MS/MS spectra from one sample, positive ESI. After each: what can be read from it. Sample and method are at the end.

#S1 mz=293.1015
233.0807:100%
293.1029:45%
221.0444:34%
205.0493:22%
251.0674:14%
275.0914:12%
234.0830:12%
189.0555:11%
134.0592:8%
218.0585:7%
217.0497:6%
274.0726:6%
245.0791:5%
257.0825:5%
Likely formula C15H16O6 ([M+H]+, ion C15H17O6+). Estimated probability 0.98. Retention 3.3 min.
Annotated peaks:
189.0555 = C11H9O3+
205.0493 = C11H9O4+ loss of C4H8O2
217.0497 = C12H9O4+ loss of C3H8O2
221.0444 = C11H9O5+ loss of C4H8O
233.0807 = C13H13O4+ loss of C2H4O2
275.0914 = C15H15O5+ loss of H2O
293.1029 = C15H17O6+ (precursor)
Possible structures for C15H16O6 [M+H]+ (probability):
Grandmarin, COc1cc2c(c3oc(=O)ccc13)C(O)C(O)C(C)(C)O2, p=0.32
not listed, p=0.68

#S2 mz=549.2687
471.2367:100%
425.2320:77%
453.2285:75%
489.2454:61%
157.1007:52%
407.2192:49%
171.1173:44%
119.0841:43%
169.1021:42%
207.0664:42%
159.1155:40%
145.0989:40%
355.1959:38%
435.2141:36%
Composition C29H41O10+; not identified further. Estimated probability 0.98. Retention 3.3 min.
Annotated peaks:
157.1007 = C12H13+
171.1173 = C13H15+
355.1959 = C15H31O9+
407.2192 = C26H31O4+
425.2320 = C26H33O5+
435.2141 = C27H31O5+
453.2285 = C27H33O6+ loss of C2H8O4
471.2367 = C27H35O7+ loss of C2H6O3
489.2454 = C27H37O8+ loss of C2H4O2
Possible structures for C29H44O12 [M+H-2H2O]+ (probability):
Ouabain, CC1OC(OC2CC(O)C3(CO)C4C(O)CC5(C)C(C6=CC(=O)OC6)CCC5(O)C4CCC3(O)C2)C(O)C(O)C1O, p=0.20
not listed, p=0.80

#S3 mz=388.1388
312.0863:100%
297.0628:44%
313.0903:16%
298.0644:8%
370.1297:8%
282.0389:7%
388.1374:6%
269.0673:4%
Likely formula C20H21NO7 ([M+H]+, ion C20H22NO7+). Estimated probability 0.92. Retention 3.3 min.
Annotated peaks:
297.0628 = C16H11NO5+•
312.0863 = C17H14NO5+ loss of C3H8O2
370.1297 = C20H20NO6+ loss of H2O
388.1374 = C20H22NO7+ (precursor)

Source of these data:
Organism: Citrus sinensis
Instrument: maXis 4G
Preparation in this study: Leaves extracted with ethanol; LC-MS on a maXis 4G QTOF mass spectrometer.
Extract: ethanol
Material: leaf
Method: maXis 4G LC-MS
Project: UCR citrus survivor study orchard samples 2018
